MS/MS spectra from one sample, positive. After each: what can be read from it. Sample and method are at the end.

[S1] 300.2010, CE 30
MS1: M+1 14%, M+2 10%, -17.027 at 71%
strong (>30%): 89.060 [C4H9O2+] 133.086 [C6H13O3+]
medium (5-30%): 177.112 283.175 [C12H27O7+ (NH3 lost)]
weak (<5%): 107.070 [C4H11O3+] 195.122 239.149
Annotation: Best structure, with high confidence: Hexaethylene glycol, OCCOCCOCCOCCOCCOCCO (C12H26O7, [M+NH4]+). Class: Organooxygen compounds. (p = 0.94). Observed at 6.9 min.
Ranked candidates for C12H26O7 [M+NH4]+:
  Hexaethylene glycol, OCCOCCOCCOCCOCCOCCO: 0.94
  none of these: 0.06

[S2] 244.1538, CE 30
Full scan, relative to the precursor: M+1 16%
strong (>30%): 85.029 [C4H5O2+] 185.081 [C9H13O4+ (C3H9N lost)]
medium (5-30%): 60.081 [C3H10N+] 83.050 [C5H7O+] 101.060 [C5H9O2+] 113.035 244.154 [C12H22NO4+ precursor]
weak (<5%): 57.071 112.051
Annotation: Lipid CAR 5:1 (C12H22NO4, [M]+), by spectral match. Double-bond position and branching are not determined. Belongs to acylcarnitine. Observed at 7.0 min.

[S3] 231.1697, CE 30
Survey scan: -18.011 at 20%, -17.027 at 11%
strong (>30%): 100.076 [C5H10NO+] 214.143 [C11H20NO3+ (NH3 lost)]
medium (5-30%): 72.045 [C3H6NO+] 86.097 [C5H12N+] 132.102 [C6H14NO2+ (C5H9NO lost)] 168.138 [C10H18NO+ (CH5NO2 lost)] 174.128 190.050 215.147 231.170 [C11H23N2O3+ precursor]
Annotation: Ion C11H23N2O3+, likely [M+H]+ of C11H22N2O3; structure open. Class: Carboxylic acids and derivatives. (p = 1.00). Observed at 7.0 min.

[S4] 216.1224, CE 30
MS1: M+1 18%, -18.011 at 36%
strong (>30%): 97.065 [C6H9O+] 99.081 [C6H11O+] 141.091 [C8H13O2+ (C2H5NO2 lost)] 151.938 216.123 [C10H18NO4+ precursor]
medium (5-30%): 86.097 [C5H12N+] 95.086 [C7H11+] 123.081 [C8H11O+ (C2H7NO3 lost)] 169.948 198.112 [C10H16NO3+ (H2O lost)]
Annotation: Ion C10H18NO4+, likely [M+H]+ of C10H17NO4; structure open. Class: Carboxylic acids and derivatives. (p = 0.94). Observed at 7.0 min.

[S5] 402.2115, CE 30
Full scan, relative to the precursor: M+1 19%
strong (>30%): 202.107 [C9H16NO4+]
medium (5-30%): 123.117 [C9H15+] 145.049 [C6H9O4+] 162.076 [C6H12NO4+] 203.111 402.212 [C19H32NO8+ precursor]
weak (<5%): 228.123
Annotation: The ion is C19H32NO8+. Class: Carboxylic acids and derivatives. (p = 0.98). Observed at 7.1 min.

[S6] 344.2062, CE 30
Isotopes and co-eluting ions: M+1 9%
strong (>30%): 144.102 [C7H14NO2+]
medium (5-30%): 87.044 [C4H7O2+] 123.117 [C9H15+] 145.105 344.206 [C17H30NO6+ precursor]
weak (<5%): 81.070 104.071 [C4H10NO2+] 170.117 [C9H16NO2+]
Annotation: Best ion formula, uncertain: C17H30NO6+. (p = 0.50). Observed at 7.1 min.

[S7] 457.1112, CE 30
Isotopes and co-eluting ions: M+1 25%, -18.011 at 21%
strong (>30%): 243.087 359.134 [C17H19N4O5+ (H3PO4 lost)] 439.101 [C17H20N4O8P+ (H2O lost)]
medium (5-30%): 81.034 [C5H5O+] 99.044 [C5H7O2+] 117.055 [C5H9O3+] 341.124 396.096 [C16H19N3O7P+ (CH3NO2 lost)] 414.106 [C16H21N3O8P+ (HNCO lost)] 421.091 [C17H18N4O7P+ (2 H2O lost)]
Annotation: [M+H]+ of flavin mononucleotide (C17H21N4O9P); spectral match. Cc1cc2nc3c(=O)[nH]c(=O)nc-3n(CC(O)C(O)C(O)COP(=O)(O)O)c2cc1C. Belongs to Nucleosides, nucleotides, and analogues > Flavin nucleotides. Observed at 7.1 min.

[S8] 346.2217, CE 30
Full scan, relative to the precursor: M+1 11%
strong (>30%): 85.029 [C4H5O2+] 107.086 [C8H11+] 121.101 [C9H13+] 149.096 [C10H13O+] 346.222 [C17H32NO6+ precursor]
medium (5-30%): 57.034 [C3H5O+] 60.081 [C3H10N+] 71.050 [C4H7O+] 97.065 [C6H9O+] 167.107 [C10H15O2+]
Annotation: Lipid: CAR 10:1;O2 (C17H31NO6, [M+H]+). Only the carbons, unsaturation and extra oxygens of the chain are known. Observed at 7.2 min.

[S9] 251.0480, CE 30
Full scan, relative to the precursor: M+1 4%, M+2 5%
strong (>30%): 88.040 [C3H6NO2+] 120.044 [C7H6NO+] 147.055 [C8H7N2O+] 251.048 [C11H11N2O3S+ precursor]
medium (5-30%): 104.107 152.047 164.016 [C8H6NOS+ (C3H5NO2 lost)] 178.032 [C9H8NOS+ (C2H3NO2 lost)] 191.070 [C11H11O3+ (N2S lost)] 205.043 [C10H9N2OS+ (CH2O2 lost)]
Annotation: Ion C11H11N2O3S+, likely [M+H]+ of C11H10N2O3S; structure open. (p = 0.96). Observed at 7.2 min.
Ranked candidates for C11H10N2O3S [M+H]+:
  O=C(O)C1CSC2(N1)C(=O)Nc1ccccc12: 0.26
  O=C(O)C1CSC2Nc3ccccc3C(=O)N21 (in silico): 0.09
  none of these: 0.65

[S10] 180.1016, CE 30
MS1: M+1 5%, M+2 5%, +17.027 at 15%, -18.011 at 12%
strong (>30%): 120.081 [C8H10N+ (C2H4O2 lost)]
medium (5-30%): 56.965 105.034 121.065 [C8H9O+ (C2H5NO lost)] 121.084 135.055 180.101 [C10H14NO2+ precursor]
weak (<5%): 97.992 116.002 152.070
Annotation: Level 3: C10H13NO2 | [M+H]+ | Methyl l-phenylalaninate or isomer | COC(=O)C(N)Cc1ccccc1. Belongs to Organic acids and derivatives > Carboxylic acids and derivatives. Observed at 7.2 min.

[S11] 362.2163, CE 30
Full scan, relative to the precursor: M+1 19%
strong (>30%): 60.081 [C3H10N+] 85.029 [C4H5O2+] 95.086 [C7H11+] 165.091 [C10H13O2+] 239.128 362.217 [C17H32NO7+ precursor]
medium (5-30%): 137.096 [C9H13O+] 155.107 [C9H15O2+] 183.101 [C10H15O3+] 201.112 [C10H17O4+]
Annotation: [M+H]+ of CAR 10:1;O3, C17H31NO7. (p = 0.96). Observed at 7.2 min.

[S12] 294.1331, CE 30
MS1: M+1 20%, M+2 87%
strong (>30%): 120.081 [C8H10N+] 166.086 [C9H12NO2+] 248.128 [C14H18NO3+ (CH2O2 lost)]
medium (5-30%): 84.045 [C4H6NO+] 130.050 [C5H8NO3+] 149.060 [C9H9O2+] 186.091 [C12H12NO+] 230.117 [C14H16NO2+ (CH2O2 + H2O lost)] 232.096 [C13H14NO3+ (C2H6O2 lost)] 278.102 [C14H16NO5+ (CH4 lost)]
Annotation: Ion C15H20NO5+, likely [M+H]+ of C15H19NO5; structure open. Class: Carboxylic acids and derivatives. (p = 0.98). Observed at 7.2 min.
Ranked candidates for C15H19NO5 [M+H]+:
  6-[(1-carboxy-2-phenylethyl)amino]-6-oxohexanoic acid, O=C(O)CCCCC(=O)NC(Cc1ccccc1)C(=O)O (in silico): 0.11
  none of these: 0.89

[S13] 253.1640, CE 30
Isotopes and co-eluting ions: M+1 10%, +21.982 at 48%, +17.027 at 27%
strong (>30%): 89.060 [C4H9O2+] 133.086 [C6H13O3+]
medium (5-30%): 59.050 [C3H7O+] 104.107 123.117 [C9H15+] 147.080 193.086 229.928
weak (<5%): 87.044 [C4H7O2+] 119.086 [C9H11+]
Annotation: Ion C11H25O6+, likely [M+H]+ of C11H24O6; structure open. Class: Organooxygen compounds. (p = 0.98). Observed at 7.2 min.

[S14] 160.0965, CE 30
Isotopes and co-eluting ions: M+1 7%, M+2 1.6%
strong (>30%): 57.071 [C4H9+] 76.040 [C2H6NO2+ (C5H8O lost)] 85.065 [C5H9O+ (C2H5NO2 lost)]
medium (5-30%): 118.065
weak (<5%): 72.081 114.091 [C6H12NO+ (CH2O2 lost)] 160.097 [C7H14NO3+ precursor]
Annotation: Ion C7H14NO3+, likely [M+H]+ of C7H13NO3; structure open. Class: Carboxylic acids and derivatives. (p = 0.98). Observed at 7.2 min.
Ranked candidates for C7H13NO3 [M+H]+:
  Gly-C5:0, CCCCC(=O)NCC(=O)O: 0.20
  Isovalerylglycine, CC(C)CC(=O)NCC(=O)O: 0.08
  none of these: 0.72

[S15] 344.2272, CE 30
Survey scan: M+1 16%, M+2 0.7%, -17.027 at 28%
strong (>30%): 89.060 [C4H9O2+] 133.086 [C6H13O3+]
medium (5-30%): 177.112 [C8H17O4+]
weak (<5%): 107.070 [C4H11O3+] 143.094 327.201
Annotation: Best structure, with high confidence: heptaethylene glycol, OCCOCCOCCOCCOCCOCCOCCO (C14H30O8, [M+NH4]+). Class: Organooxygen compounds. (p = 0.95). Observed at 7.2 min.
Ranked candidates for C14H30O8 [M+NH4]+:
  heptaethylene glycol, OCCOCCOCCOCCOCCOCCOCCO: 0.95
  none of these: 0.05

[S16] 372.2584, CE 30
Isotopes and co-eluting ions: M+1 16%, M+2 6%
strong (>30%): 89.060 [C4H9O2+] 133.086 [C6H13O3+]
medium (5-30%): 177.112 [C8H17O4+]
weak (<5%): 70.066 107.070 327.200
Annotation: Ion C16H38NO8+, likely [M+NH4]+ of C16H34O8; structure open. Class: Organooxygen compounds. (p = 0.98). Observed at 7.2 min.
Ranked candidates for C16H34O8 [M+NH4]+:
  CCOCCOCCOCCOCCOCCOCCOCCO: 0.30
  none of these: 0.70

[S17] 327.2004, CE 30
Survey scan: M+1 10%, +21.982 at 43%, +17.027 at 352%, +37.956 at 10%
strong (>30%): 89.060 [C4H9O2+] 133.086 [C6H13O3+]
medium (5-30%): 107.070 [C4H11O3+] 177.112 [C8H17O4+]
weak (<5%): 87.045
Annotation: Best structure, with high confidence: heptaethylene glycol, OCCOCCOCCOCCOCCOCCOCCO (C14H30O8, [M+H]+). Class: Organooxygen compounds. (p = 0.97). Observed at 7.2 min.
Ranked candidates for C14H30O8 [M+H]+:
  heptaethylene glycol, OCCOCCOCCOCCOCCOCCOCCO: 0.97
  none of these: 0.03

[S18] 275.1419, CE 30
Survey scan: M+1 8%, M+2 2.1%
strong (>30%): 132.011 [C4H6NO2S+] 154.123 [C9H16NO+] 169.068 [C9H13OS+] 212.110 [C11H18NOS+ (CH5NO2 lost)] 229.137 [C11H21N2OS+ (CH2O2 lost)] 230.121 [C11H20NO2S+ (CH3NO lost)] 258.116 [C12H20NO3S+ (NH3 lost)] 275.142 [C12H23N2O3S+ precursor]
medium (5-30%): 135.080 [C9H11O+] 195.084 [C11H15OS+ (CH8N2O2 lost)]
Annotation: Ion C12H23N2O3S+, likely [M+H]+ of C12H22N2O3S; structure open. Class: Carboxylic acids and derivatives. (p = 0.81). Observed at 7.3 min.
Ranked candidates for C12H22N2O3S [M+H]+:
  NC(=O)CCCCCCCC1NC(C(=O)O)CS1 (in silico): 0.13
  none of these: 0.87

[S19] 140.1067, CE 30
strong (>30%): 100.076 [C5H10NO+ (C3H4 lost)] 140.107 [C8H14NO+ precursor]
medium (5-30%): 94.065 [C6H8N+ (C2H6O lost)] 98.060 [C5H8NO+ (C3H6 lost)] 98.984 108.081 [C7H10N+ (CH4O lost)]
weak (<5%): 56.966 74.097 116.965 122.060
Annotation: The ion is C8H14NO+. (p = 0.99). Observed at 7.3 min.

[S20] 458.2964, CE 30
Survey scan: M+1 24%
strong (>30%): 72.081 [C4H10N+] 86.097 [C5H12N+] 199.180 [C11H23N2O+] 227.176 [C12H23N2O2+]
medium (5-30%): 70.066 [C4H8N+] 84.081 [C5H10N+] 129.103 [C6H13N2O+] 157.097 [C7H13N2O2+] 232.128 [C9H18N3O4+] 243.090
Annotation: Ion C21H40N5O6+, likely [M+H]+ of C21H39N5O6; structure open. Class: Polypeptides. (p = 0.93). Observed at 7.3 min.

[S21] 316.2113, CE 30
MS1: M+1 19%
strong (>30%): 102.092 [C5H12NO+]
medium (5-30%): 62.061 [C2H8NO+] 123.117 [C9H15+] 316.211 [C16H30NO5+ precursor]
weak (<5%): 128.107
Annotation: The ion is C16H30NO5+. Class: Fatty Acyls. (p = 0.96). Observed at 7.3 min.

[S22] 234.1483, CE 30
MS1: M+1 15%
strong (>30%): 234.149 [C14H20NO2+ precursor]
medium (5-30%): 148.076 [C9H10NO+ (C5H10O lost)] 176.107 [C11H14NO+ (C3H6O lost)] 192.138 [C12H18NO+ (C2H2O lost)] 211.940 216.138 [C14H18NO+ (H2O lost)]
weak (<5%): 59.050 [C3H7O+] 104.071 [C4H10NO2+] 146.117 [C7H16NO2+ (C7H4 lost)] 192.102 [C11H14NO2+ (C3H6 lost)]
Annotation: The ion is C14H20NO2+. (p = 0.98). Observed at 7.4 min.

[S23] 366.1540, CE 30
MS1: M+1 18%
strong (>30%): 190.123 [C12H16NO+]
medium (5-30%): 174.091 [C11H12NO+] 191.126 366.154 [C18H24NO7+ precursor]
weak (<5%): 214.123
Annotation: Ion C18H24NO7+, likely [M+H]+ of C18H23NO7; structure open. (p = 0.93). Observed at 7.5 min.

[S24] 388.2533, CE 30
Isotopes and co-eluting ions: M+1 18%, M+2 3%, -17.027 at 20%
strong (>30%): 89.060 [C4H9O2+] 133.086 [C6H13O3+]
medium (5-30%): 177.112 [C8H17O4+]
weak (<5%): 107.071
Annotation: Best structure, with high confidence: Octaethylene glycol, OCCOCCOCCOCCOCCOCCOCCOCCO (C16H34O9, [M+NH4]+). Class: Organooxygen compounds. (p = 0.91). Observed at 7.5 min.
Ranked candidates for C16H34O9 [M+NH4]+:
  Octaethylene glycol, OCCOCCOCCOCCOCCOCCOCCOCCO: 0.91
  none of these: 0.09

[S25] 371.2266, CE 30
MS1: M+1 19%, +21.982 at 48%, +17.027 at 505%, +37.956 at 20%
strong (>30%): 89.060 [C4H9O2+] 133.086 [C6H13O3+]
weak (<5%): 87.044 [C4H7O2+] 107.071 177.112 [C8H17O4+]
Annotation: Best structure, with high confidence: Octaethylene glycol, OCCOCCOCCOCCOCCOCCOCCOCCO (C16H34O9, [M+H]+). Class: Organooxygen compounds. (p = 0.92). Observed at 7.5 min.
Ranked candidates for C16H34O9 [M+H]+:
  Octaethylene glycol, OCCOCCOCCOCCOCCOCCOCCOCCO: 0.92
  none of these: 0.08

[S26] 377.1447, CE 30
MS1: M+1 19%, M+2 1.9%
strong (>30%): 243.087 377.145 [C17H21N4O6+ precursor]
medium (5-30%): 57.034 [C3H5O+] 69.034 [C4H5O+] 99.044 [C5H7O2+] 244.090 359.134 [C17H19N4O5+ (H2O lost)]
weak (<5%): 71.050 [C4H7O+] 75.045 [C3H7O2+] 81.034 [C5H5O+]
Annotation: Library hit: Riboflavin; C17H20N4O6; [M+H]+; Cc1cc2nc3c(=O)[nH]c(=O)nc-3n(CC(O)C(O)C(O)CO)c2cc1C. (Organoheterocyclic compounds / Pteridines and derivatives). Observed at 7.6 min.

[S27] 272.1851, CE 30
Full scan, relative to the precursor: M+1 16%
strong (>30%): 58.066 [C3H8N+] 123.117 [C9H15+] 272.185 [C14H26NO4+ precursor]
medium (5-30%): 81.070 [C6H9+] 84.081 [C5H10N+] 115.039 [C5H7O3+] 140.143 [C9H18N+]
weak (<5%): 133.050
Annotation: Ion C14H26NO4+, likely [M+H]+ of C14H25NO4; structure open. Class: Fatty Acyls. (p = 0.98). Observed at 7.6 min.
Ranked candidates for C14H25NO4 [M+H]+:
  COC(=O)CCC(=O)OC1CC(C)(C)NC(C)(C)C1: 0.25
  CC1(C)CC(OC(=O)CCCC(=O)O)CC(C)(C)N1: 0.23
  CC(CC(=O)OC1CC(C)(C)NC(C)(C)C1)C(=O)O: 0.04
  none of these: 0.48

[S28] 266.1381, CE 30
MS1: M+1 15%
strong (>30%): 85.029 [C4H5O2+ acylcarnitine marker]
medium (5-30%): 60.082 [C3H10N+ protonated trimethylamine] 105.034 [C7H5O+ benzoyl] 207.065 [C11H11O4+ (C3H9N lost)] 266.138 [C14H20NO4+ precursor]
Annotation: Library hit: Benzoyl-carnitine; C14H20NO4; [M]+; c1cccc(C(=O)OC(CC(=O)O)C[N+](C)(C)C)c1. (Benzene and substituted derivatives). Observed at 7.6 min.

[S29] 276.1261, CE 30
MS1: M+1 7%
strong (>30%): 126.128 135.080 [C9H11O+] 163.075 [C10H11O2+] 181.086 [C10H13O3+ (C2H9NOS lost)] 199.096 [C10H15O4+ (C2H7NS lost)]
medium (5-30%): 93.070 [C7H9+] 121.065 [C8H9O+] 153.091 [C9H13O2+] 214.072 259.098
Annotation: The ion is C12H22NO4S+. (p = 0.99). Observed at 7.6 min.

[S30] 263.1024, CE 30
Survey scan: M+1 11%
strong (>30%): 157.076 [C10H9N2+] 175.086 [C10H11N2O+ (C3H4O3 lost)] 221.092 [C11H13N2O3+ (C2H2O lost)]
medium (5-30%): 116.071 [C5H10NO2+] 120.081 [C8H10N+] 158.060 [C10H8NO+] 158.079 203.082 [C11H11N2O2+ (C2H4O2 lost)] 217.097 [C12H13N2O2+ (CH2O2 lost)] 245.092 [C13H13N2O3+ (H2O lost)]
Annotation: Ion C13H15N2O4+, likely [M+H]+ of C13H14N2O4; structure open. Class: Indoles and derivatives. (p = 0.99). Observed at 7.6 min.
Ranked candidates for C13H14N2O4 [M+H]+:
  CC(=O)N1C(C(=O)O)CC2(O)c3ccccc3NC12: 0.40
  2-acetamido-3-(2-oxo-1,3-dihydroindol-3-yl)propanoic acid, CC(=O)NC(CC1C(=O)Nc2ccccc21)C(=O)O: 0.16
  none of these: 0.44

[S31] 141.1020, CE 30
strong (>30%): 100.076 [C5H10NO+ (C2H3N lost)]
weak (<5%): 98.984 101.079
Annotation: The ion is C7H13N2O+. (p = 1.00). Observed at 7.7 min.

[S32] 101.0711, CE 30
strong (>30%): 58.029 [C2H4NO+ (C2H5N lost)] 60.045 [C2H6NO+ (C2H3N lost)] 69.034 85.029
medium (5-30%): 61.040 74.061 [C3H8NO+ (HCN lost)] 82.066 98.060
Annotation: The ion is C4H9N2O+. (p = 0.99). Observed at 7.7 min.

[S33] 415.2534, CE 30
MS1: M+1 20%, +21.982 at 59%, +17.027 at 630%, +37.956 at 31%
strong (>30%): 89.060 [C4H9O2+] 133.086 [C6H13O3+]
medium (5-30%): 87.045 [C4H7O2+]
weak (<5%): 103.039 107.070 [C4H11O3+] 177.112 [C8H17O4+]
Annotation: Formula C18H38O10, ion [M+H]+. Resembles Nonaethylene glycol (OCCOCCOCCOCCOCCOCCOCCOCCOCCO) but not peak for peak; possibly an isomer. Class: Organic oxygen compounds / Organooxygen compounds. Observed at 7.8 min.

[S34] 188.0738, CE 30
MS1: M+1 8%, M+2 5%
strong (>30%): 84.081 [C5H10N+] 142.068 [C7H12NS+ (CH2O2 lost)] 188.074 [C8H14NO2S+ precursor]
medium (5-30%): 57.071 [C4H9+] 58.996 [C2H3S+] 86.990 [C3H3OS+] 88.022 [C3H6NS+] 105.001 [C3H5O2S+ (C5H9N lost)]
weak (<5%): 86.006 [C3H4NS+] 142.123
Annotation: The ion is C8H14NO2S+. Class: Carboxylic acids and derivatives. (p = 0.98). Observed at 7.8 min.

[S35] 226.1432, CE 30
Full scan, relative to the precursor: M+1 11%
strong (>30%): 76.040 [C2H6NO2+] 109.101 [C8H13+] 123.117 [C9H15+]
medium (5-30%): 69.070 81.070 [C6H9+] 151.111 [C10H15O+ (C2H5NO2 lost)] 158.081 170.081 180.138 [C11H18NO+ (CH2O2 lost)] 226.142 [C12H20NO3+ precursor]
Annotation: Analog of *N=CC(=O)O with * = one 8:1 acyl chain; mass difference +28.0313, +C2H4. So [M+H]+ of C12H19NO3. The formula is firmer than the structure. Observed at 7.8 min.

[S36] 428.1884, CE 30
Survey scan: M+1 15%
strong (>30%): 248.125 [C12H19NNaO3+]
medium (5-30%): 203.052 [C6H12NaO6+] 249.129 250.141 [C12H21NNaO3+] 428.188 [C18H31NNaO9+ precursor]
weak (<5%): 136.062
Annotation: Ion C18H31NNaO9+, likely [M+Na]+ of C18H31NO9; structure open. (p = 0.91). Observed at 7.8 min.

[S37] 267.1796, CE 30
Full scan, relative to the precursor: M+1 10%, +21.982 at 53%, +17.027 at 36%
strong (>30%): 59.050 [C3H7O+] 89.060 [C4H9O2+] 136.062
medium (5-30%): 81.070 [C6H9+] 102.092 103.076 [C5H11O2+] 109.101 [C8H13+] 123.117 [C9H15+] 202.107 226.143
Annotation: Ion C12H27O6+, likely [M+H]+ of C12H26O6; structure open. Class: Organooxygen compounds. (p = 0.97). Observed at 7.8 min.

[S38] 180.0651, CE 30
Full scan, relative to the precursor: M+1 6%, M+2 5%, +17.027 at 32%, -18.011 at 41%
strong (>30%): 105.034 [C7H5O+ (C2H5NO2 lost)]
medium (5-30%): 56.966 94.066 [C6H8N+ (C3H2O3 lost)] 97.992 108.045 [C6H6NO+ (C3H4O2 lost)] 116.002 116.972 138.055 [C7H8NO2+ (C2H2O lost)] 152.070 [C8H10NO2+ (CO lost)] 180.065 [C9H10NO3+ precursor]
Annotation: The ion is C9H10NO3+. Class: Benzene and substituted derivatives. (p = 1.00). Observed at 7.8 min.

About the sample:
Organism: Mus musculus
Acquired on: Thermo Q Exactive Orbitrap
Study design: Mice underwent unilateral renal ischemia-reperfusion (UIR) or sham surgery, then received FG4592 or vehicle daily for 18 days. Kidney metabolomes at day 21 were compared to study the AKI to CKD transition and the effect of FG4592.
Material: kidney
Time: day 21 after surgery
Strain: C57BL/6
Treatment: unilateral ischemia-reperfusion (UIR)
Method: positive mode
Title: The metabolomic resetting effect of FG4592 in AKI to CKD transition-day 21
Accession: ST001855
